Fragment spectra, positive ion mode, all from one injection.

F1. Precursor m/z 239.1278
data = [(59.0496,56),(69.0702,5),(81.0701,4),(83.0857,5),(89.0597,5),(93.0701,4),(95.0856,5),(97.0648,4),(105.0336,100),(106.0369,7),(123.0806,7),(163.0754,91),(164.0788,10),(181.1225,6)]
Likely formula C13H18O4 ([M+H]+, ion C13H19O4+). Likely class: Benzene and substituted derivatives. Observed at 246 s.
Ranked candidates for C13H18O4 [M+H]+: 1-(2-hydroxypropoxy)propan-2-yl benzoate, CC(O)COCC(C)OC(=O)c1ccccc1: 0.10; none of these: 0.90
Fragment ions: 59.0496 C3H7O+; 69.0702 C5H9+; 81.0701 C6H9+; 83.0857 C6H11+; 89.0597 C4H9O2+; 93.0701 C7H9+; 95.0856 C7H11+; 97.0648 C6H9O+; 105.0336 C7H5O+; 123.0806 C8H11O+; 163.0754 C10H11O2+; 181.1225 C11H17O2+

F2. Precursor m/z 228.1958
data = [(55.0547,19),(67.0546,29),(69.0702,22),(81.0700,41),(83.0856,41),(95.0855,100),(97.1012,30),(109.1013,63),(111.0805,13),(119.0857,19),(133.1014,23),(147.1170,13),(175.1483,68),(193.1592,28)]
Ion formula C13H26NO2+; adduct and structure open. Likely class: Fatty Acyls. Observed at 252 s.
Fragment ions: 55.0547 C4H7+; 67.0546 C5H7+; 69.0702 C5H9+; 81.0700 C6H9+; 83.0856 C6H11+; 95.0855 C7H11+; 97.1012 C7H13+; 109.1013 C8H13+; 111.0805 C7H11O+; 119.0857 C9H11+; 133.1014 C10H13+; 147.1170 C11H15+; 175.1483 C13H19+; 193.1592 C13H21O+

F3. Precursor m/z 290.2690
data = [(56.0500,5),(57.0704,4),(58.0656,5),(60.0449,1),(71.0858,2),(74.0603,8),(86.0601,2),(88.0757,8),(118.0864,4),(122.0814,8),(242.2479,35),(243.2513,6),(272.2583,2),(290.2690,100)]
Likely formula C16H35NO3 ([M+H]+, ion C16H36NO3+). Likely class: Organonitrogen compounds. Observed at 257 s.
Ranked candidates for C16H35NO3 [M+H]+: N,N-bis(2-hydroxyethyl)dodecan-1-amine oxide, CCCCCCCCCCCC[N+]([O-])(CCO)CCO: 0.49; none of these: 0.51
Fragment ions: 56.0500 C3H6N+; 57.0704 C4H9+; 58.0656 C3H8N+; 71.0858 C5H11+; 74.0603 C3H8NO+; 86.0601 C4H8NO+; 88.0757 C4H10NO+; 118.0864 C5H12NO2+; 122.0814 C4H12NO3+; 242.2479 C15H32NO+; 272.2583 C16H34NO2+; 290.2690 C16H36NO3+ (precursor)

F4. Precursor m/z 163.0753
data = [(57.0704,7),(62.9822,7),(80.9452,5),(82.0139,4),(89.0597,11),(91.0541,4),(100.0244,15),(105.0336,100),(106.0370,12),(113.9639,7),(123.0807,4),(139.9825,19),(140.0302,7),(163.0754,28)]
Ion formula C10H11O2+; adduct and structure open. Observed at 261 s.
Fragment ions: 91.0541 C7H7+; 105.0336 C7H5O+; 163.0754 C10H11O2+ (precursor)

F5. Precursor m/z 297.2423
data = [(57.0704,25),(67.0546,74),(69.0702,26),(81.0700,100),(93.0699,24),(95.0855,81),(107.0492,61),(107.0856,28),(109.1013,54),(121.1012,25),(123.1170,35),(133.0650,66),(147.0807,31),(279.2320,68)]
Ion formula C18H33O3+; adduct and structure open. Observed at 266 s.
Fragment ions: 57.0704 C4H9+; 67.0546 C5H7+; 69.0702 C5H9+; 81.0700 C6H9+; 93.0699 C7H9+; 95.0855 C7H11+; 107.0492 C7H7O+; 107.0856 C8H11+; 109.1013 C8H13+; 121.1012 C9H13+; 123.1170 C9H15+; 133.0650 C9H9O+; 147.0807 C10H11O+; 279.2320 C18H31O2+

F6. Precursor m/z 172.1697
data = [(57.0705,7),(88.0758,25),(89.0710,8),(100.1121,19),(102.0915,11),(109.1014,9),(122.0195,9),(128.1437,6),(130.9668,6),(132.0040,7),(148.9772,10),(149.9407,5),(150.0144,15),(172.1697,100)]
Likely formula C10H21NO ([M+H]+, ion C10H22NO+). Observed at 268 s.
Ranked candidates for C10H21NO [M+H]+: N,N-Dimethyloctanamide, CCCCCCCC(=O)N(C)C: 0.08; N-pentylpentanamide, CCCCCNC(=O)CCCC: 0.05; Decanamide, CCCCCCCCCC(N)=O: 0.05; none of these: 0.82
Fragment ions: 57.0705 C4H9+; 88.0758 C4H10NO+; 100.1121 C6H14N+; 102.0915 C5H12NO+; 109.1014 C8H13+; 128.1437 C8H18N+; 172.1697 C10H22NO+ (precursor)

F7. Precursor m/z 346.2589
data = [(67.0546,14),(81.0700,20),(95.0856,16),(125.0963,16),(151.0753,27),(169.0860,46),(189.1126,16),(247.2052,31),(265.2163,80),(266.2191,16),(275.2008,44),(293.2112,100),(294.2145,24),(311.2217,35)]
Likely formula C18H32O5 ([M+NH4]+, ion C18H36NO5+). Observed at 283 s.
Fragment ions: 67.0546 C5H7+; 81.0700 C6H9+; 95.0856 C7H11+; 125.0963 C8H13O+; 151.0753 C9H11O2+; 169.0860 C9H13O3+; 189.1126 C9H17O4+; 247.2052 C17H27O+; 265.2163 C17H29O2+; 275.2008 C18H27O2+; 293.2112 C18H29O3+; 311.2217 C18H31O4+

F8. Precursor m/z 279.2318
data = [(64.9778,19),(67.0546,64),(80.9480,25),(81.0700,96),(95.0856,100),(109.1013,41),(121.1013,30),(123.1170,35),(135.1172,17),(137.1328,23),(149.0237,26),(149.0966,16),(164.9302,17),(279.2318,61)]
Ion formula C18H31O2+; adduct and structure open. Likely class: Fatty Acyls. Observed at 284 s.
Fragment ions: 67.0546 C5H7+; 81.0700 C6H9+; 95.0856 C7H11+; 109.1013 C8H13+; 121.1013 C9H13+; 123.1170 C9H15+; 135.1172 C10H15+; 137.1328 C10H17+; 149.0966 C10H13O+; 279.2318 C18H31O2+ (precursor)

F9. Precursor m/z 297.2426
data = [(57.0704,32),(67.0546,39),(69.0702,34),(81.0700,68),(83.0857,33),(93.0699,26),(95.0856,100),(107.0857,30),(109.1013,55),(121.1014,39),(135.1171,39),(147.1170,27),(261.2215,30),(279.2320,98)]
Ion formula C18H33O3+; adduct and structure open. Observed at 289 s.
Fragment ions: 57.0704 C4H9+; 67.0546 C5H7+; 69.0702 C5H9+; 81.0700 C6H9+; 83.0857 C6H11+; 93.0699 C7H9+; 95.0856 C7H11+; 107.0857 C8H11+; 109.1013 C8H13+; 121.1014 C9H13+; 135.1171 C10H15+; 147.1170 C11H15+; 261.2215 C18H29O+; 279.2320 C18H31O2+

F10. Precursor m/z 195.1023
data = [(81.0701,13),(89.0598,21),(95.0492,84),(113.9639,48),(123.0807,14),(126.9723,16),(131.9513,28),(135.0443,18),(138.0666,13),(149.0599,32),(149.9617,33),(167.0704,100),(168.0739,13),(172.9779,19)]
Likely formula C11H14O3 ([M+H]+, ion C11H15O3+). Observed at 293 s.
Ranked candidates for C11H14O3 [M+H]+: Ethyl 4-ethoxybenzoate, CCOC(=O)c1ccc(OCC)cc1: 0.46; none of these: 0.54
Fragment ions: 81.0701 C6H9+; 95.0492 C6H7O+; 123.0807 C8H11O+; 135.0443 C8H7O2+; 149.0599 C9H9O2+; 167.0704 C9H11O3+

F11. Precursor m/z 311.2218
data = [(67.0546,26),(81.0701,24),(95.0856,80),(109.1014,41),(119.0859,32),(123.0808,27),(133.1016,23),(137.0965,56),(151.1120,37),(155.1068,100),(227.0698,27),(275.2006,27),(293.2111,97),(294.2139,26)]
Ion formula C18H31O4+; adduct and structure open. Observed at 299 s.
Fragment ions: 67.0546 C5H7+; 81.0701 C6H9+; 95.0856 C7H11+; 109.1014 C8H13+; 119.0859 C9H11+; 123.0808 C8H11O+; 133.1016 C10H13+; 137.0965 C9H13O+; 151.1120 C10H15O+; 155.1068 C9H15O2+; 275.2006 C18H27O2+; 293.2111 C18H29O3+

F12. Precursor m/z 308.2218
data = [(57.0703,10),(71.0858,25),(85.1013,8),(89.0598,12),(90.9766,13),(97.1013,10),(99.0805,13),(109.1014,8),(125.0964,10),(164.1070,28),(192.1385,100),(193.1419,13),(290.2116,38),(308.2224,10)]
Ion formula C18H30NO3+; adduct and structure open. Observed at 314 s.
Fragment ions: 57.0703 C4H9+; 71.0858 C5H11+; 85.1013 C6H13+; 97.1013 C7H13+; 99.0805 C6H11O+; 109.1014 C8H13+; 125.0964 C8H13O+; 164.1070 C10H14NO+; 192.1385 C12H18NO+; 290.2116 C18H28NO2+; 308.2224 C18H30NO3+ (precursor)

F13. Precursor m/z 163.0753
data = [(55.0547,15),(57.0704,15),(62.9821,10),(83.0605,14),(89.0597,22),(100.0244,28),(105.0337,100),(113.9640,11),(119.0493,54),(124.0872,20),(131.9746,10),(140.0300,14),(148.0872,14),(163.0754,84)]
Likely formula C10H10O2 ([M+H]+, ion C10H11O2+). Observed at 319 s.
Ranked candidates for C10H10O2 [M+H]+: Allyl benzoate, C=CCOC(=O)c1ccccc1: 0.38; Benzoylacetone, CC(=O)CC(=O)c1ccccc1: 0.17; ethenyl 4-methylbenzoate, C=COC(=O)c1ccc(C)cc1: 0.08; none of these: 0.37
Fragment ions: 55.0547 C4H7+; 105.0337 C7H5O+; 119.0493 C8H7O+; 163.0754 C10H11O2+ (precursor)

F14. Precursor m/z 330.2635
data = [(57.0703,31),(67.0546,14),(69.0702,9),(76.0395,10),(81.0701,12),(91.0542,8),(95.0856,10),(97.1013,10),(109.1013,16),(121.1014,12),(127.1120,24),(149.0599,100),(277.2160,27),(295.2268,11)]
Ion formula C18H36NO4+; adduct and structure open. Observed at 335 s.
Fragment ions: 57.0703 C4H9+; 67.0546 C5H7+; 69.0702 C5H9+; 76.0395 C2H6NO2+; 81.0701 C6H9+; 91.0542 C7H7+; 95.0856 C7H11+; 97.1013 C7H13+; 109.1013 C8H13+; 121.1014 C9H13+; 127.1120 C8H15O+; 149.0599 C9H9O2+; 277.2160 C18H29O2+; 295.2268 C18H31O3+

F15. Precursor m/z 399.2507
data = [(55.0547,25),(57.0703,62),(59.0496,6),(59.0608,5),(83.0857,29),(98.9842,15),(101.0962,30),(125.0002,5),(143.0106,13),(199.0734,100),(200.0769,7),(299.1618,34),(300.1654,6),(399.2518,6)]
Tri(butoxyethyl)phosphate, CCCCOCCOP(=O)(OCCOCCCC)OCCOCCCC; C18H39O7P, [M+H]+. No standard was run. Likely class: Organic phosphoric acids and derivatives. Observed at 337 s.
Ranked candidates for C18H39O7P [M+H]+: Tri(butoxyethyl)phosphate, CCCCOCCOP(=O)(OCCOCCCC)OCCOCCCC: 0.95; none of these: 0.05
Fragment ions: 55.0547 C4H7+; 57.0703 C4H9+ (*CCCC); 59.0496 C3H7O+; 83.0857 C6H11+; 98.9842 H4O4P+; 101.0962 C6H13O+ (*CCOCCCC); 125.0002 C2H6O4P+; 143.0106 C2H8O5P+; 199.0734 C6H16O5P+; 299.1618 C12H28O6P+ (*OP(=O)(OCCOCCCC)OCCOCCCC); 399.2518 C18H40O7P+ (precursor)

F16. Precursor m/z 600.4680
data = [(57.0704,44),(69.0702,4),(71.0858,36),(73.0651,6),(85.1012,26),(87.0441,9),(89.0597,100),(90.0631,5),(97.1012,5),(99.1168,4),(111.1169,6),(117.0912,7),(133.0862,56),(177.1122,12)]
Level 2: Polidocanol | C30H62O10 | [M+NH4]+ | CCCCCCCCCCCCOCCOCCOCCOCCOCCOCCOCCOCCOCCO The spectrum does not place double bonds or branches. (Organic oxygen compounds > Organooxygen compounds). Observed at 340 s.
Fragment ions: 57.0704 C4H9+; 69.0702 C5H9+; 71.0858 C5H11+; 73.0651 C4H9O+; 85.1012 C6H13+; 87.0441 C4H7O2+; 89.0597 C4H9O2+; 97.1012 C7H13+; 99.1168 C7H15+; 111.1169 C8H15+; 117.0912 C6H13O2+; 133.0862 C6H13O3+; 177.1122 C8H17O4+

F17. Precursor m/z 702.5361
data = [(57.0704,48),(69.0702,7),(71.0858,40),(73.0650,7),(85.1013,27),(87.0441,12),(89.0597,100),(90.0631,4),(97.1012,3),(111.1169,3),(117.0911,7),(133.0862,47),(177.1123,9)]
Likely formula C35H72O12 ([M+NH4]+, ion C35H76NO12+). Likely class: Organooxygen compounds. Observed at 354 s.
Ranked candidates for C35H72O12 [M+NH4]+: CCCCCCCCCCCCCOCCOCCOCCOCCOCCOCCOCCOCCOCCOCCOCCO: 0.30; CC(C)CCCCCCCCCCOCCOCCOCCOCCOCCOCCOCCOCCOCCOCCOCCO: 0.08; none of these: 0.62
Fragment ions: 57.0704 C4H9+; 69.0702 C5H9+; 71.0858 C5H11+; 73.0650 C4H9O+; 85.1013 C6H13+; 87.0441 C4H7O2+; 89.0597 C4H9O2+; 117.0911 C6H13O2+; 133.0862 C6H13O3+; 177.1123 C8H17O4+

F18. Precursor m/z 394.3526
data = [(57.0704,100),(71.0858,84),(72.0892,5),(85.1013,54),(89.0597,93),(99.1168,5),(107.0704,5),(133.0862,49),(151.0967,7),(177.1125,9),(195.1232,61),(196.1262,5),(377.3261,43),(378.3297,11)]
Likely formula C21H44O5 ([M+NH4]+, ion C21H48NO5+). Likely class: Organooxygen compounds. Observed at 360 s.
Ranked candidates for C21H44O5 [M+NH4]+: 2-[2-[2-(2-tridecoxyethoxy)ethoxy]ethoxy]ethanol, CCCCCCCCCCCCCOCCOCCOCCOCCO: 0.30; 2-[2-[2-[2-(11-methyldodecoxy)ethoxy]ethoxy]ethoxy]ethanol, CC(C)CCCCCCCCCCOCCOCCOCCOCCO: 0.05; none of these: 0.65
Fragment ions: 57.0704 C4H9+; 71.0858 C5H11+; 85.1013 C6H13+; 99.1168 C7H15+; 107.0704 C4H11O3+; 151.0967 C6H15O4+; 195.1232 C8H19O5+; 377.3261 C21H45O5+

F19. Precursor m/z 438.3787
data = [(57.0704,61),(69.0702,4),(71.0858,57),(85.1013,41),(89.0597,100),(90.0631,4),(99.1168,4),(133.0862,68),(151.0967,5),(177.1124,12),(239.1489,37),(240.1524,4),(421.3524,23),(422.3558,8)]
Likely formula C23H48O6 ([M+NH4]+, ion C23H52NO6+). Likely class: Organooxygen compounds. Observed at 361 s.
Ranked candidates for C23H48O6 [M+NH4]+: 2-[2-[2-[2-(2-tridecoxyethoxy)ethoxy]ethoxy]ethoxy]ethanol, CCCCCCCCCCCCCOCCOCCOCCOCCOCCO: 0.30; none of these: 0.70
Fragment ions: 57.0704 C4H9+; 69.0702 C5H9+; 71.0858 C5H11+; 85.1013 C6H13+; 99.1168 C7H15+; 151.0967 C6H15O4+; 239.1489 C10H23O6+; 421.3524 C23H49O6+

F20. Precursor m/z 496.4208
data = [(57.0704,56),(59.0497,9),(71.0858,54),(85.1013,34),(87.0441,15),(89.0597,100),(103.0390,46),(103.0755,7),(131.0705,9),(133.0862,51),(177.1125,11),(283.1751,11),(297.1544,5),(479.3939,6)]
Likely formula C26H54O7 ([M+NH4]+, ion C26H58NO7+). Likely class: Organooxygen compounds. Observed at 374 s.
Ranked candidates for C26H54O7 [M+NH4]+: 3,6,9,12,15,18-Hexaoxadotriacontan-1-ol, CCCCCCCCCCCCCCOCCOCCOCCOCCOCCOCCO: 0.48; none of these: 0.52
Fragment ions: 57.0704 C4H9+; 59.0497 C3H7O+; 71.0858 C5H11+; 85.1013 C6H13+; 87.0441 C4H7O2+; 103.0390 C4H7O3+; 103.0755 C5H11O2+; 131.0705 C6H11O3+; 283.1751 C12H27O7+; 479.3939 C26H55O7+

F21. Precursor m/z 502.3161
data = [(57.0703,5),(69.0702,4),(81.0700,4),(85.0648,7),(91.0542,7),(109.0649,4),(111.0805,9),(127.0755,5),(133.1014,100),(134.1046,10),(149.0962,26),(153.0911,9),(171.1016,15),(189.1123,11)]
Level 3: C29H40O6 | [M+NH4]+ | CCCc1ccc(C2OC(C(O)CO)C3OC(c4ccc(CCC)cc4)OC(CCC)C3O2)cc1 or isomer. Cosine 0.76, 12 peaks. Observed at 379 s.
Fragment ions: 85.0648 C5H9O+; 91.0542 C7H7+; 109.0649 C7H9O+; 133.1014 C10H13+; 149.0962 C10H13O+; 153.0911 C9H13O2+; 171.1016 C9H15O3+; 189.1123 C9H17O4+

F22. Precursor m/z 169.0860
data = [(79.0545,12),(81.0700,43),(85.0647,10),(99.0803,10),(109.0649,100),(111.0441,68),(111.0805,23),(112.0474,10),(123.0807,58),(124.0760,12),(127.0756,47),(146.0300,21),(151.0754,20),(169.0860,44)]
Likely formula C9H12O3 ([M+H]+, ion C9H13O3+). Observed at 382 s.
Ranked candidates for C9H12O3 [M+H]+: 3-methyl-2-(3-oxobutyl)-2H-furan-5-one, CC(=O)CCC1OC(=O)C=C1C: 0.40; 3,5-dimethyl-5-(2-oxopropyl)furan-2-one, CC(=O)CC1(C)C=C(C)C(=O)O1: 0.10; CC(=O)CCC1=C(C)COC1=O (in silico): 0.05; none of these: 0.45
Fragment ions: 79.0545 C6H7+; 81.0700 C6H9+; 85.0647 C5H9O+; 99.0803 C6H11O+; 109.0649 C7H9O+; 111.0441 C6H7O2+; 111.0805 C7H11O+; 123.0807 C8H11O+; 127.0756 C7H11O2+; 151.0754 C9H11O2+; 169.0860 C9H13O3+ (precursor)

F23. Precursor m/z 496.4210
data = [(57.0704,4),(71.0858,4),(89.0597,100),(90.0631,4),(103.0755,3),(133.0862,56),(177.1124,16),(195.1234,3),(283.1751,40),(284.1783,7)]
Likely formula C26H54O7 ([M+NH4]+, ion C26H58NO7+). Likely class: Organooxygen compounds. Observed at 396 s.
Ranked candidates for C26H54O7 [M+NH4]+: 3,6,9,12,15,18-Hexaoxadotriacontan-1-ol, CCCCCCCCCCCCCCOCCOCCOCCOCCOCCOCCO: 0.30; CCCCCCCCCCCCC(C)OCCOCCOCCOCCOCCOCCO (in silico): 0.07; none of these: 0.63
Fragment ions: 57.0704 C4H9+; 71.0858 C5H11+; 283.1751 C12H27O7+

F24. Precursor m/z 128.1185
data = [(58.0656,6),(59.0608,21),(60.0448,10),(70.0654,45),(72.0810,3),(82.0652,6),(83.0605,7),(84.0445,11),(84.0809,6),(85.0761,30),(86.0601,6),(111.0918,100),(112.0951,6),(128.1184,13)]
Ion formula C6H14N3+; adduct and structure open. Observed at 408 s.
Ranked candidates for C6H13N3 [M+H]+: 2-(2-methyl-4,5-dihydroimidazol-1-yl)ethanamine, CC1=NCCN1CCN: 0.10; none of these: 0.90
Fragment ions: 58.0656 C3H8N+; 59.0608 C2H7N2+; 70.0654 C4H8N+; 82.0652 C5H8N+; 83.0605 C4H7N2+; 84.0809 C5H10N+; 85.0761 C4H9N2+; 111.0918 C6H11N2+; 128.1184 C6H14N3+ (precursor)

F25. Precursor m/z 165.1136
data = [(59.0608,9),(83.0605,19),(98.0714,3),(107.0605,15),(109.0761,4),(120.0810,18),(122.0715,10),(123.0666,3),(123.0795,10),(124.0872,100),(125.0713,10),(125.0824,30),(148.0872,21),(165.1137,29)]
Ion formula C8H13N4+; adduct and structure open. Observed at 419 s.
Fragment ions: 59.0608 C2H7N2+; 83.0605 C4H7N2+; 107.0605 C6H7N2+; 122.0715 C6H8N3+; 124.0872 C6H10N3+; 125.0824 C5H9N4+; 148.0872 C8H10N3+; 165.1137 C8H13N4+ (precursor)

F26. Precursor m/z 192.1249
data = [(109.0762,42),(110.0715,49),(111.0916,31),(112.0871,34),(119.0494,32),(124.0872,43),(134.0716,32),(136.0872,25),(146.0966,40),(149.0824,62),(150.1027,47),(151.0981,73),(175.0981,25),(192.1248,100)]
Ion formula C9H14N5+; adduct and structure open. Observed at 426 s.
Fragment ions: 109.0762 C6H9N2+; 110.0715 C5H8N3+; 111.0916 C6H11N2+; 112.0871 C5H10N3+; 124.0872 C6H10N3+; 134.0716 C7H8N3+; 136.0872 C7H10N3+; 149.0824 C7H9N4+; 150.1027 C8H12N3+; 151.0981 C7H11N4+; 175.0981 C9H11N4+; 192.1248 C9H14N5+ (precursor)

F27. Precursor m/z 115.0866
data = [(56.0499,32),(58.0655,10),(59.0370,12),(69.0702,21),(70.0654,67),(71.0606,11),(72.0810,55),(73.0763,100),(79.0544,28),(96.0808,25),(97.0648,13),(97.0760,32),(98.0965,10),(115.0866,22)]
Likely formula C5H10N2O ([M+H]+, ion C5H11N2O+). Observed at 435 s.
Fragment ions: 56.0499 C3H6N+; 58.0655 C3H8N+; 70.0654 C4H8N+; 71.0606 C3H7N2+; 72.0810 C4H10N+; 73.0763 C3H9N2+; 97.0760 C5H9N2+; 115.0866 C5H11N2O+ (precursor)

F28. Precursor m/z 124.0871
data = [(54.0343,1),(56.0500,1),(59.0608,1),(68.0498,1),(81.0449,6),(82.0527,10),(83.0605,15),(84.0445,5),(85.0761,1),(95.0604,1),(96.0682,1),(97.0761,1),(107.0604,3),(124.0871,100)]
Ion formula C6H10N3+; adduct and structure open. Observed at 437 s.
Fragment ions: 54.0343 C3H4N+; 56.0500 C3H6N+; 59.0608 C2H7N2+; 68.0498 C4H6N+; 81.0449 C4H5N2+; 83.0605 C4H7N2+; 95.0604 C5H7N2+; 97.0761 C5H9N2+; 107.0604 C6H7N2+; 124.0871 C6H10N3+ (precursor)

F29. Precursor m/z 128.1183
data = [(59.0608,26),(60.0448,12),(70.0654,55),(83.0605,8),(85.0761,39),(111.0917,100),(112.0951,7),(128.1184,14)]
Ion formula C6H14N3+; adduct and structure open. Observed at 441 s.
Ranked candidates for C6H13N3 [M+H]+: 2-(2-methyl-4,5-dihydroimidazol-1-yl)ethanamine, CC1=NCCN1CCN: 0.10; none of these: 0.90
Fragment ions: 59.0608 C2H7N2+; 70.0654 C4H8N+; 83.0605 C4H7N2+; 85.0761 C4H9N2+; 111.0917 C6H11N2+; 128.1184 C6H14N3+ (precursor)

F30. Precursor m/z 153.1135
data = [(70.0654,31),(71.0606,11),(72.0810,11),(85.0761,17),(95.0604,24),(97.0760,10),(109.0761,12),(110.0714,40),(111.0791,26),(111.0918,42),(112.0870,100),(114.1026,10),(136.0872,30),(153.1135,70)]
Ion formula C7H13N4+; adduct and structure open. Observed at 443 s.
Fragment ions: 70.0654 C4H8N+; 71.0606 C3H7N2+; 72.0810 C4H10N+; 85.0761 C4H9N2+; 95.0604 C5H7N2+; 97.0760 C5H9N2+; 109.0761 C6H9N2+; 110.0714 C5H8N3+; 111.0918 C6H11N2+; 112.0870 C5H10N3+; 114.1026 C5H12N3+; 136.0872 C7H10N3+; 153.1135 C7H13N4+ (precursor)
